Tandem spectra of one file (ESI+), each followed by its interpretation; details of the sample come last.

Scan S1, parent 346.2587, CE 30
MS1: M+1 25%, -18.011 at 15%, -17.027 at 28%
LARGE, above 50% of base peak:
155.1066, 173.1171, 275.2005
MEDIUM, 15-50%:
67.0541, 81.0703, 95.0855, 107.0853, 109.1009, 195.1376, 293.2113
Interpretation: Ion C18H36NO5+, likely [M+NH4]+ of C18H32O5; structure open. Likely class: Fatty Acyls. (p = 0.96). Retention time: 803 s.
Peak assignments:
293.2113 C18H29O3+ loss of 2 H2O + NH3
275.2005 C18H27O2+ loss of H9NO3
173.1171 C9H17O3+
155.1066 C9H15O2+
109.1009 C8H13+
107.0853 C8H11+
95.0855 C7H11+
81.0703 C6H9+
67.0541 C5H7+

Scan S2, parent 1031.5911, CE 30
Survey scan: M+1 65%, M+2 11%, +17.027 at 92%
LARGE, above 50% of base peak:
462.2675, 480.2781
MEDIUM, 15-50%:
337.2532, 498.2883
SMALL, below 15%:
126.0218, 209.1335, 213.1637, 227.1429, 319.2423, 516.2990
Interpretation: Composition C52H91N2O14S2+; not identified further. Likely class: Steroids and steroid derivatives. (p = 1.00). Retention time: 791 s.
Possible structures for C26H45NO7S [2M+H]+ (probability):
0.30 Taurocholic acid, CC(CCC(=O)NCCS(=O)(=O)O)C1CCC2C3C(O)CC4CC(O)CCC4(C)C3CC(O)C12C
0.70 not listed
Peak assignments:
516.2990 C26H46NO7S+
498.2883 C26H44NO6S+
480.2781 C26H42NO5S+
462.2675 C26H40NO4S+
227.1429 C16H19O+
209.1335 C16H17+
126.0218 C2H8NO3S+

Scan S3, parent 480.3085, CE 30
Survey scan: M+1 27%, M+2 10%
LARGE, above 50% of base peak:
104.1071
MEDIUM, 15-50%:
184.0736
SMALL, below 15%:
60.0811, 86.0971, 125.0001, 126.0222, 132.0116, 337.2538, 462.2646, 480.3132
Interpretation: Level 3: LPC 15:1 | C23H46NO7P | [M+H]+. Retention time: 810 s.
Peak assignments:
480.3132 C23H47NO7P+ precursor
184.0736 C5H15NO4P+
104.1071 C5H14NO+
86.0971 C5H12N+

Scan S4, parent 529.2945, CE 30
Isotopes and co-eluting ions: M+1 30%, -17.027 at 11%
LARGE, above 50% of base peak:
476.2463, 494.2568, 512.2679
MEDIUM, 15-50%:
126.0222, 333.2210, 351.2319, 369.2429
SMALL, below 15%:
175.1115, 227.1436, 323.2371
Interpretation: Ion C26H45N2O7S+, likely [M+NH4]+ of C26H41NO7S; structure open. Likely class: Steroids and steroid derivatives. (p = 0.93). Retention time: 807 s.
Peak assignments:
512.2679 C26H42NO7S+ loss of NH3
494.2568 C26H40NO6S+ loss of H2O + NH3
476.2463 C26H38NO5S+ loss of 2 H2O + NH3
227.1436 C16H19O+
175.1115 C12H15O+
126.0222 C2H8NO3S+

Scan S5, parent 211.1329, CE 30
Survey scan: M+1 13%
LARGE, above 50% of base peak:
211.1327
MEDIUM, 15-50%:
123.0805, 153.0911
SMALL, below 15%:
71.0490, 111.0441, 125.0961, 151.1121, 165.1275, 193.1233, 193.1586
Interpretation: Composition C12H19O3+; not identified further. (p = 1.00). Retention time: 817 s.
Peak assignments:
211.1327 C12H19O3+ precursor
193.1233 C12H17O2+ loss of H2O
165.1275 C11H17O+ loss of CH2O2
153.0911 C9H13O2+ loss of C3H6O
151.1121 C10H15O+ loss of C2H4O2
125.0961 C8H13O+ loss of C4H6O2
123.0805 C8H11O+ loss of C4H8O2
111.0441 C6H7O2+
71.0490 C4H7O+

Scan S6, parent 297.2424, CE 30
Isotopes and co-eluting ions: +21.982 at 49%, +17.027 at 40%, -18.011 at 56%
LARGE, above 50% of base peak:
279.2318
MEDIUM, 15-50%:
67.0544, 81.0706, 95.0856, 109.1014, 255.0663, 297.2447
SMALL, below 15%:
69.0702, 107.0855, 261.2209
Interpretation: Composition C18H33O3+; not identified further. Likely class: Fatty Acyls. (p = 1.00). Retention time: 819 s.
Peak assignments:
297.2447 C18H33O3+ precursor
279.2318 C18H31O2+ loss of H2O
261.2209 C18H29O+ loss of 2 H2O
109.1014 C8H13+
107.0855 C8H11+
95.0856 C7H11+
81.0706 C6H9+
69.0702 C5H9+
67.0544 C5H7+

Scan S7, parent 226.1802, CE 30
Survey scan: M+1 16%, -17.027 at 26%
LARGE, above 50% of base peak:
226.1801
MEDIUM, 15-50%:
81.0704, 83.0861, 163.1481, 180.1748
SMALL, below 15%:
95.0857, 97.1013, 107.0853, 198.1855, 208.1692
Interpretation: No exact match. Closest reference: FA 13:1;O2 ([M+H-H2O]+ 227.1642), shifted by -0.9840 (+HN -O). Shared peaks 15, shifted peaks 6. Ion formula C13H24NO2+. The formula is firmer than the structure. Retention time: 824 s.
Peak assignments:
226.1801 C13H24NO2+ precursor
180.1748 C12H22N+ loss of CH2O2
163.1481 C12H19+ loss of CH5NO2
107.0853 C8H11+
97.1013 C7H13+
95.0857 C7H11+
83.0861 C6H11+
81.0704 C6H9+

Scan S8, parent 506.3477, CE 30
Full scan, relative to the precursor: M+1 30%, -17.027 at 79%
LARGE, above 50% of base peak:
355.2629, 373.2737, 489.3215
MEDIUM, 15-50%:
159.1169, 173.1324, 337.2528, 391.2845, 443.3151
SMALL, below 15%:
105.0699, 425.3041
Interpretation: Ion C29H48NO6+, likely [M+NH4]+ of C29H44O6; structure open. (p = 0.94). Retention time: 810 s.
Peak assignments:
489.3215 C29H45O6+ loss of NH3
443.3151 C28H43O4+ loss of CH5NO2
425.3041 C28H41O3+ loss of CH7NO3
391.2845 C24H39O4+
373.2737 C24H37O3+
355.2629 C24H35O2+
173.1324 C13H17+
159.1169 C12H15+
105.0699 C8H9+

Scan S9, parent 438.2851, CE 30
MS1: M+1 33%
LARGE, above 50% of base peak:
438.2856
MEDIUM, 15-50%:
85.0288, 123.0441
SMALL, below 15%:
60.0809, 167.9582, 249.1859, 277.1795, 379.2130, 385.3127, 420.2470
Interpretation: Fragments are those of a acylcarnitine. Mass fits CAR 17:4;O2, C24H39NO6, as [M+H]+. Retention time: 809 s.
Peak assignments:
438.2856 C24H40NO6+ precursor
379.2130 C21H31O6+ loss of C3H9N
277.1795 C17H25O3+
249.1859 C16H25O2+
123.0441 C7H7O2+
85.0288 C4H5O2+
60.0809 C3H10N+

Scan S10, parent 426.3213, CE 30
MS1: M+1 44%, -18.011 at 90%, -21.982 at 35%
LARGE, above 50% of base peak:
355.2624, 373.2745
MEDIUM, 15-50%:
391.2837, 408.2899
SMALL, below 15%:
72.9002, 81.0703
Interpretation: cholic acid, CC(CCC(=O)O)C1CCC2C3C(O)CC4CC(O)CCC4(C)C3CC(O)C12C or a close isomer (C24H40O5, [M+NH4]+). Likely class: Steroids and steroid derivatives. (p = 0.94). Retention time: 821 s.
Possible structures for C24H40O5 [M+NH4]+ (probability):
0.36 cholic acid, CC(CCC(=O)O)C1CCC2C3C(O)CC4CC(O)CCC4(C)C3CC(O)C12C
0.04 avicholic acid, CC(CCC(=O)O)C1C(O)CC2C3C(O)CC4CC(O)CCC4(C)C3CCC21C
0.60 not listed
Peak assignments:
391.2837 C24H39O4+ loss of H2O + NH3
373.2745 C24H37O3+ loss of 2 H2O + NH3
355.2624 C24H35O2+ loss of H9NO3
81.0703 C6H9+

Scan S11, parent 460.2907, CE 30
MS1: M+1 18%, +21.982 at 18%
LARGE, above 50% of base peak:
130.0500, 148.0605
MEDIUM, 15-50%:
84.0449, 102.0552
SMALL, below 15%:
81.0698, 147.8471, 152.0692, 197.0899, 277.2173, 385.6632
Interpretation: Ion C23H42NO8+, likely [M+H]+ of C23H41NO8; structure open. Likely class: Carboxylic acids and derivatives. (p = 0.91). Retention time: 801 s.
Peak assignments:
277.2173 C18H29O2+
148.0605 C5H10NO4+
130.0500 C5H8NO3+
102.0552 C4H8NO2+
84.0449 C4H6NO+
81.0698 C6H9+

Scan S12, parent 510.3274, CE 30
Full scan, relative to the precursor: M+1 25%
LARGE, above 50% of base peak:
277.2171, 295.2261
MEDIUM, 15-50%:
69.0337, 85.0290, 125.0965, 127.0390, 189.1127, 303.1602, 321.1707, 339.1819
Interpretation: Ion C24H48NO10+, likely [M+NH4]+ of C24H44O10; structure open. (p = 0.96). Retention time: 790 s.
Peak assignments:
277.2171 C18H29O2+
189.1127 C9H17O4+
127.0390 C6H7O3+
125.0965 C8H13O+
85.0290 C4H5O2+
69.0337 C4H5O+

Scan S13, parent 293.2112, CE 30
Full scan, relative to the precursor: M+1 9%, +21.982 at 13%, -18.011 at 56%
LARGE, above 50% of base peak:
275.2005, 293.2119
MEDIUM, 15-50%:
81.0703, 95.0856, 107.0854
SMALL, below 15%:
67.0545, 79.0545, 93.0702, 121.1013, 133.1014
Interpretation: Composition C18H29O3+; not identified further. (p = 0.99). Retention time: 803 s.
Peak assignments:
293.2119 C18H29O3+ precursor
275.2005 C18H27O2+ loss of H2O
133.1014 C10H13+
121.1013 C9H13+
107.0854 C8H11+
95.0856 C7H11+
93.0702 C7H9+
81.0703 C6H9+
79.0545 C6H7+
67.0545 C5H7+

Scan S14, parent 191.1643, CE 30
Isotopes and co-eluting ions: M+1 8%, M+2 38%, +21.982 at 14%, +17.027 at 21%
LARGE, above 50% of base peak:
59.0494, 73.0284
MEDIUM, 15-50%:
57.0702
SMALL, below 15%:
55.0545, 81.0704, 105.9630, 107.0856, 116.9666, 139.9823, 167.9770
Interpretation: Ion C10H23O3+, likely [M+H]+ of C10H22O3; structure open. Likely class: Organooxygen compounds. (p = 0.94). Retention time: 798 s.
Possible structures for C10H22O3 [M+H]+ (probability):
0.22 1-(1-butoxypropan-2-yloxy)propan-2-ol, CCCCOCC(C)OCC(C)O
0.06 2-(2-butoxypropoxy)propan-1-ol, CCCCOC(C)COC(C)CO
0.04 3-(3-butoxypropoxy)propan-1-ol, CCCCOCCCOCCCO (in silico)
0.68 not listed
Peak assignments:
73.0284 C3H5O2+
59.0494 C3H7O+
57.0702 C4H9+

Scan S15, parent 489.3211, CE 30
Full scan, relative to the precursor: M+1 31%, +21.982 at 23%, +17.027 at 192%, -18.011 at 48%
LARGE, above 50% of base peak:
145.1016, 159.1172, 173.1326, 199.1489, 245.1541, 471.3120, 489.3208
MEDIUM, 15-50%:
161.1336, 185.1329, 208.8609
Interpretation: Composition C29H45O6+; not identified further. (p = 0.97). Retention time: 801 s.
Peak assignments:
489.3208 C29H45O6+ precursor
471.3120 C29H43O5+ loss of H2O
245.1541 C16H21O2+
199.1489 C15H19+
185.1329 C14H17+
173.1326 C13H17+
161.1336 C12H17+
159.1172 C12H15+
145.1016 C11H13+

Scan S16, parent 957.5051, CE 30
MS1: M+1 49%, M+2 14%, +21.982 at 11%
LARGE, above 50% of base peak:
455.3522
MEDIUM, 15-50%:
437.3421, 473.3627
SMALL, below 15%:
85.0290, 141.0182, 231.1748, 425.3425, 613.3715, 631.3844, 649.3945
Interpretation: Ion C48H77O19+, likely [M+H]+ of C48H76O19; structure open. (p = 0.93). Retention time: 808 s.
Possible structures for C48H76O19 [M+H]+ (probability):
0.07 CC1OC(OC2C(OC3C(OC4CCC5(C)C(CCC6(C)C5CC=C5C7CC(C)(C)CC(O)C7(C)CC(=O)C56C)C4(C)CO)OC(C(=O)O)C(O)C3O)OC(CO)C(O)C2O)C(O)C(O)C1O
0.04 CC1OC(OC2C(OC3C(OC4CCC5(C)C(CCC6(C)C5C(=O)C=C5C7CC(C)(C)CC(O)C7(C)CCC56C)C4(C)CO)OC(C(=O)O)C(O)C3O)OC(CO)C(O)C2O)C(O)C(O)C1O
0.89 not listed
Peak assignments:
631.3844 C36H55O9+
473.3627 C30H49O4+
455.3522 C30H47O3+
437.3421 C30H45O2+
425.3425 C29H45O2+
85.0290 C4H5O2+

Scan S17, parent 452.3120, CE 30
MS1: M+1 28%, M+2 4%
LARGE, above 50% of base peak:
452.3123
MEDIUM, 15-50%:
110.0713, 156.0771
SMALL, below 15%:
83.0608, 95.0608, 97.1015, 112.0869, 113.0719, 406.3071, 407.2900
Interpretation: Ion C24H42N3O5+, likely [M+H]+ of C24H41N3O5; structure open. Likely class: Carboxylic acids and derivatives. (p = 0.94). Retention time: 792 s.
Possible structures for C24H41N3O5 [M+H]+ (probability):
0.12 O=C(O)CCCCCCCCCCCCCCCCC(=O)NC(Cc1cnc[nH]1)C(=O)O (in silico)
0.04 O=C(CCCCCCCC1OC1CCCCCCCCO)NC(Cc1cnc[nH]1)C(=O)O (in silico)
0.84 not listed
Peak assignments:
452.3123 C24H42N3O5+ precursor
406.3071 C23H40N3O3+ loss of CH2O2
156.0771 C6H10N3O2+
112.0869 C5H10N3+
110.0713 C5H8N3+
95.0608 C5H7N2+
83.0608 C4H7N2+

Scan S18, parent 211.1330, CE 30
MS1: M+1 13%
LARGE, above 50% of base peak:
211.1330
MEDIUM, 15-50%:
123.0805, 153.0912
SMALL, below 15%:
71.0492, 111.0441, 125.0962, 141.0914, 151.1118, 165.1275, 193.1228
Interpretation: Composition C12H19O3+; not identified further. (p = 1.00). Retention time: 793 s.
Peak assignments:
211.1330 C12H19O3+ precursor
193.1228 C12H17O2+ loss of H2O
165.1275 C11H17O+ loss of CH2O2
153.0912 C9H13O2+ loss of C3H6O
151.1118 C10H15O+ loss of C2H4O2
141.0914 C8H13O2+ loss of C4H6O
125.0962 C8H13O+ loss of C4H6O2
123.0805 C8H11O+ loss of C4H8O2
111.0441 C6H7O2+
71.0492 C4H7O+

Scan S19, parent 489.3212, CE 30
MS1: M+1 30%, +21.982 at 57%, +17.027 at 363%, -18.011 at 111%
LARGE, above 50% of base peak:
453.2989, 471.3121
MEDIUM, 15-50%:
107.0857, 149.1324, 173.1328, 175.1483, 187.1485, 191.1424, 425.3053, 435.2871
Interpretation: Formula only (level 4): ion C29H45O6+; adduct uncertain. Retention time: 794 s.
Peak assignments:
471.3121 C29H43O5+ loss of H2O
453.2989 C29H41O4+ loss of 2 H2O
425.3053 C28H41O3+ loss of CH2O2 + H2O
191.1424 C13H19O+
187.1485 C14H19+
175.1483 C13H19+
173.1328 C13H17+
149.1324 C11H17+
107.0857 C8H11+

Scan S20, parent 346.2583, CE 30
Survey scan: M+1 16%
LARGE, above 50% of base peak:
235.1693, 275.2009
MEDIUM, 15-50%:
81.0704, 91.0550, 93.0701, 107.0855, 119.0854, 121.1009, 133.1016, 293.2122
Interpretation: Ion C18H36NO5+, likely [M+NH4]+ of C18H32O5; structure open. (p = 0.92). Retention time: 818 s.
Peak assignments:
293.2122 C18H29O3+ loss of 2 H2O + NH3
275.2009 C18H27O2+ loss of H9NO3
235.1693 C15H23O2+
133.1016 C10H13+
121.1009 C9H13+
119.0854 C9H11+
107.0855 C8H11+
93.0701 C7H9+
91.0550 C7H7+
81.0704 C6H9+

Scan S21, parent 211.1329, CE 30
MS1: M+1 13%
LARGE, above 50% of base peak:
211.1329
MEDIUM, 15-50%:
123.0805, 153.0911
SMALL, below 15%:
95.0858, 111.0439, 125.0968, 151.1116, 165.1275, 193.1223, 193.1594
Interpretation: Composition C12H19O3+; not identified further. (p = 1.00). Retention time: 807 s.
Peak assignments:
211.1329 C12H19O3+ precursor
193.1223 C12H17O2+ loss of H2O
165.1275 C11H17O+ loss of CH2O2
153.0911 C9H13O2+ loss of C3H6O
151.1116 C10H15O+ loss of C2H4O2
125.0968 C8H13O+ loss of C4H6O2
123.0805 C8H11O+ loss of C4H8O2
111.0439 C6H7O2+
95.0858 C7H11+

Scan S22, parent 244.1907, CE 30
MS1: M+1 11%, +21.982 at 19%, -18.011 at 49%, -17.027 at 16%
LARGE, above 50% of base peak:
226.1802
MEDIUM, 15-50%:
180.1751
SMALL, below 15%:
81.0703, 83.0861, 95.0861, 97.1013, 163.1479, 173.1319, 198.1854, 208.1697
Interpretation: Ion C13H26NO3+, likely [M+H]+ of C13H25NO3; structure open. Likely class: Fatty Acyls. (p = 0.97). Retention time: 827 s.
Possible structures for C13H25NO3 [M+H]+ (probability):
0.21 13-amino-13-oxotridecanoic acid, NC(=O)CCCCCCCCCCCC(=O)O (in silico)
0.79 not listed
Peak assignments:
226.1802 C13H24NO2+ loss of H2O
208.1697 C13H22NO+ loss of 2 H2O
180.1751 C12H22N+ loss of CH2O2 + H2O
163.1479 C12H19+ loss of CH7NO3
97.1013 C7H13+
95.0861 C7H11+
83.0861 C6H11+
81.0703 C6H9+

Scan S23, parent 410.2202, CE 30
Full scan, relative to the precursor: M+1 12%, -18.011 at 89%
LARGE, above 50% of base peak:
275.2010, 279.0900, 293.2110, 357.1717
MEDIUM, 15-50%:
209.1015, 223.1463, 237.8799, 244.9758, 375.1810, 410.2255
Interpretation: No confident match or formula. Retention time: 826 s.

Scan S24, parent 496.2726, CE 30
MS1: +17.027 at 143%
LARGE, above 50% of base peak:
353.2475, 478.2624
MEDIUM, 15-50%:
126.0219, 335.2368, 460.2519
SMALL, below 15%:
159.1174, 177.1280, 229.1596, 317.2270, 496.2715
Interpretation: Composition C26H42NO6S+; not identified further. Likely class: Steroids and steroid derivatives. (p = 1.00). Retention time: 796 s.
Peak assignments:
496.2715 C26H42NO6S+ precursor
478.2624 C26H40NO5S+ loss of H2O
460.2519 C26H38NO4S+ loss of 2 H2O
353.2475 C24H33O2+
335.2368 C24H31O+
317.2270 C24H29+
229.1596 C16H21O+
177.1280 C12H17O+
159.1174 C12H15+
126.0219 C2H8NO3S+

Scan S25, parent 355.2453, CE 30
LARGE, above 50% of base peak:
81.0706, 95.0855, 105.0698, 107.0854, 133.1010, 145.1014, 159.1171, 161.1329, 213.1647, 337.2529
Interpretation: Ion C18H36NaO5+, likely [M+Na]+ of C18H36O5; structure open. Likely class: Fatty Acyls. This ion alone may not settle the call. (p = 0.93). Retention time: 819 s.
Peak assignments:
213.1647 C16H21+
161.1329 C12H17+
159.1171 C12H15+
145.1014 C11H13+
133.1010 C10H13+
107.0854 C8H11+
105.0698 C8H9+
95.0855 C7H11+
81.0706 C6H9+

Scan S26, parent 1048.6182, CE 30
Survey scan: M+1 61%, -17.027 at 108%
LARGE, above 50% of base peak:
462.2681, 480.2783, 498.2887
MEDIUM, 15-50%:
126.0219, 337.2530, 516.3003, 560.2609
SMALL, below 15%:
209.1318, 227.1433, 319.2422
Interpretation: Composition C52H94N3O14S2+; not identified further. This ion alone may not settle the call. (p = 0.98). Retention time: 791 s.
Peak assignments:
498.2887 C26H44NO6S+
480.2783 C26H42NO5S+
462.2681 C26H40NO4S+
227.1433 C16H19O+
126.0219 C2H8NO3S+

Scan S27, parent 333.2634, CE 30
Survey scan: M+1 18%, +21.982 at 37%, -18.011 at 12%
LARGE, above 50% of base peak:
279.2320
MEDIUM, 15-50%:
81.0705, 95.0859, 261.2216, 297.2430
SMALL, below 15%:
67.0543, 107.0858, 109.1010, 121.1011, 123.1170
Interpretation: Ion C18H37O5+, likely [M+H]+ of C18H36O5; structure open. Likely class: Fatty Acyls. (p = 0.97). Retention time: 819 s.
Peak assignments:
297.2430 C18H33O3+ loss of 2 H2O
279.2320 C18H31O2+ loss of 3 H2O
261.2216 C18H29O+ loss of H8O4
123.1170 C9H15+
121.1011 C9H13+
109.1010 C8H13+
107.0858 C8H11+
95.0859 C7H11+
81.0705 C6H9+
67.0543 C5H7+

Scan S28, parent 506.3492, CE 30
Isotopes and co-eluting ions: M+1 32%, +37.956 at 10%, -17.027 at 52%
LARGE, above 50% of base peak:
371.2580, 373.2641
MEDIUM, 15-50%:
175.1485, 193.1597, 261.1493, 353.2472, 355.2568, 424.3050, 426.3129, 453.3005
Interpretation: Composition C29H48NO6+; not identified further. (p = 1.00). Retention time: 800 s.
Peak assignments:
453.3005 C29H41O4+ loss of 2 H2O + NH3
426.3129 C28H42O3+•
424.3050 C24H42NO5+ loss of C5H6O
371.2580 C24H35O3+
261.1493 C16H21O3+
193.1597 C13H21O+
175.1485 C13H19+

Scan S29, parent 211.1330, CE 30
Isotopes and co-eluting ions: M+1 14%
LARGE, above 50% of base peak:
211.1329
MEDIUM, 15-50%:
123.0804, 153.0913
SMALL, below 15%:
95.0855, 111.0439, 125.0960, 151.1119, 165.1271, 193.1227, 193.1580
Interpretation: Composition C12H19O3+; not identified further. (p = 1.00). Retention time: 812 s.
Peak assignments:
211.1329 C12H19O3+ precursor
193.1227 C12H17O2+ loss of H2O
165.1271 C11H17O+ loss of CH2O2
153.0913 C9H13O2+ loss of C3H6O
151.1119 C10H15O+ loss of C2H4O2
125.0960 C8H13O+ loss of C4H6O2
123.0804 C8H11O+ loss of C4H8O2
111.0439 C6H7O2+
95.0855 C7H11+

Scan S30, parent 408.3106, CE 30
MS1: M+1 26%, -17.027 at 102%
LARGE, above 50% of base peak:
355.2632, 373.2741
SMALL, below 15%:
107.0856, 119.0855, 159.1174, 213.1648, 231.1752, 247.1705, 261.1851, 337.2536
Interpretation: Composition C24H42NO4+; not identified further. Likely class: Steroids and steroid derivatives. (p = 1.00). Retention time: 823 s.
Peak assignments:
373.2741 C24H37O3+ loss of H2O + NH3
355.2632 C24H35O2+ loss of 2 H2O + NH3
337.2536 C24H33O+ loss of H9NO3
261.1851 C17H25O2+
231.1752 C16H23O+
107.0856 C8H11+

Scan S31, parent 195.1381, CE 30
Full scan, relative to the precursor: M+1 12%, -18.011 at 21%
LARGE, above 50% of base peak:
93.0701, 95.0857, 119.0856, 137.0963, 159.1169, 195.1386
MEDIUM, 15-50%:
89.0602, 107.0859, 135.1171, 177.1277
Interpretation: Composition C12H19O2+; not identified further. (p = 1.00). Retention time: 810 s.
Peak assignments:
195.1386 C12H19O2+ precursor
177.1277 C12H17O+ loss of H2O
159.1169 C12H15+ loss of 2 H2O
137.0963 C9H13O+ loss of C3H6O
135.1171 C10H15+ loss of C2H4O2
119.0856 C9H11+ loss of C3H8O2
107.0859 C8H11+ loss of C4H8O2
95.0857 C7H11+
93.0701 C7H9+

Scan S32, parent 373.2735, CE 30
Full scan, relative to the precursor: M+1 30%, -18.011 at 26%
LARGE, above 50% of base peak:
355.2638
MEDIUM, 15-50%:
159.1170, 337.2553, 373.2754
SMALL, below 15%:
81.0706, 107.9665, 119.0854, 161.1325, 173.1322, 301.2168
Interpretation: Composition C24H37O3+; not identified further. Likely class: Steroids and steroid derivatives. (p = 0.99). Retention time: 812 s.
Peak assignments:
373.2754 C24H37O3+ precursor
355.2638 C24H35O2+ loss of H2O
301.2168 C20H29O2+ loss of C4H8O
173.1322 C13H17+
161.1325 C12H17+
159.1170 C12H15+
119.0854 C9H11+
81.0706 C6H9+

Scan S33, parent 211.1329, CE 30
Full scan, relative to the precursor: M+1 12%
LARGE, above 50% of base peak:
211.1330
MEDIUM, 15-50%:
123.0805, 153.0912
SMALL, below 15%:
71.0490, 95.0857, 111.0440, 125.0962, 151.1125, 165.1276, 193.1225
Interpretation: Composition C12H19O3+; not identified further. (p = 1.00). Retention time: 822 s.
Peak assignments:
211.1330 C12H19O3+ precursor
193.1225 C12H17O2+ loss of H2O
165.1276 C11H17O+ loss of CH2O2
153.0912 C9H13O2+ loss of C3H6O
151.1125 C10H15O+ loss of C2H4O2
125.0962 C8H13O+ loss of C4H6O2
123.0805 C8H11O+ loss of C4H8O2
111.0440 C6H7O2+
95.0857 C7H11+
71.0490 C4H7O+

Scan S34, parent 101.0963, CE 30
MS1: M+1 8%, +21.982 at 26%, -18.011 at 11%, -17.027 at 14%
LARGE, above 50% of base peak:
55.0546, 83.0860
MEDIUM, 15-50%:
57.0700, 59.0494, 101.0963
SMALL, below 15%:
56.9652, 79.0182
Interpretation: Ion C6H13O+, likely [M+H]+ of C6H12O; structure open. (p = 0.88). Retention time: 825 s.
Possible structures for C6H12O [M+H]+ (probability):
0.12 Ethyl isopropyl ketone, CCC(=O)C(C)C
0.03 Methyl isobutyl ketone, CC(=O)CC(C)C
0.85 not listed
Peak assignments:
101.0963 C6H13O+ precursor
83.0860 C6H11+ loss of H2O
59.0494 C3H7O+ loss of C3H6
57.0700 C4H9+ loss of C2H4O
55.0546 C4H7+ loss of C2H6O

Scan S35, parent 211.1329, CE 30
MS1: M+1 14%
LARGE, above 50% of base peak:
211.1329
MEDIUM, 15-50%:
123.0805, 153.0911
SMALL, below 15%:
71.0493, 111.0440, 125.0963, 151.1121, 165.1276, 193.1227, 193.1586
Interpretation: Composition C12H19O3+; not identified further. (p = 1.00). Retention time: 798 s.
Peak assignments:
211.1329 C12H19O3+ precursor
193.1227 C12H17O2+ loss of H2O
165.1276 C11H17O+ loss of CH2O2
153.0911 C9H13O2+ loss of C3H6O
151.1121 C10H15O+ loss of C2H4O2
125.0963 C8H13O+ loss of C4H6O2
123.0805 C8H11O+ loss of C4H8O2
111.0440 C6H7O2+
71.0493 C4H7O+

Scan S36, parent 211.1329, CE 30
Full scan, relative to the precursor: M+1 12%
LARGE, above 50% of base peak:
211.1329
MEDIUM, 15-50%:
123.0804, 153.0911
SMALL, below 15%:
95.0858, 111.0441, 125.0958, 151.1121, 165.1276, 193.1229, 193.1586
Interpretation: Composition C12H19O3+; not identified further. (p = 1.00). Retention time: 803 s.
Peak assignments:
211.1329 C12H19O3+ precursor
193.1229 C12H17O2+ loss of H2O
165.1276 C11H17O+ loss of CH2O2
153.0911 C9H13O2+ loss of C3H6O
151.1121 C10H15O+ loss of C2H4O2
125.0958 C8H13O+ loss of C4H6O2
123.0804 C8H11O+ loss of C4H8O2
111.0441 C6H7O2+
95.0858 C7H11+

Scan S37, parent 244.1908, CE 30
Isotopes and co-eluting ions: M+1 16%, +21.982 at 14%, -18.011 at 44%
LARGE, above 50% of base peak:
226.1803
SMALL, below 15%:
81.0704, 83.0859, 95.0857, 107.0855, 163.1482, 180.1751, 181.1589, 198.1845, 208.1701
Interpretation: Composition C13H26NO3+; not identified further. (p = 1.00). Retention time: 822 s.
Peak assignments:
226.1803 C13H24NO2+ loss of H2O
208.1701 C13H22NO+ loss of 2 H2O
198.1845 C12H24NO+ loss of CH2O2
180.1751 C12H22N+ loss of CH2O2 + H2O
163.1482 C12H19+ loss of CH7NO3
95.0857 C7H11+
83.0859 C6H11+
81.0704 C6H9+

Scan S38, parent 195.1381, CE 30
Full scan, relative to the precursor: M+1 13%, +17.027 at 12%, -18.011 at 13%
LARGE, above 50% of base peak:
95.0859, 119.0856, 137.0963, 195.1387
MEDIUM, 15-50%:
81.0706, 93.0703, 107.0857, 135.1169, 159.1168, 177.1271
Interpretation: Composition C12H19O2+; not identified further. Possibly formed in the source. (p = 1.00). Retention time: 802 s.
Peak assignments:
195.1387 C12H19O2+ precursor
177.1271 C12H17O+ loss of H2O
159.1168 C12H15+ loss of 2 H2O
137.0963 C9H13O+ loss of C3H6O
135.1169 C10H15+ loss of C2H4O2
119.0856 C9H11+ loss of C3H8O2
107.0857 C8H11+ loss of C4H8O2
95.0859 C7H11+
93.0703 C7H9+
81.0706 C6H9+

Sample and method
Instrument: Thermo Q Exactive Orbitrap
Study design: Mouse intestinal contents were profiled by untargeted metabolomics to see how enterotoxigenic Bacteroides fragilis and its toxin BFT change the gut metabolome.
Run details: run type: pooled QC; material: Feces; chromatography: Reversed phase; Thermo Hypersil GOLD aQ (100 x 2.1mm,1.9um)
Data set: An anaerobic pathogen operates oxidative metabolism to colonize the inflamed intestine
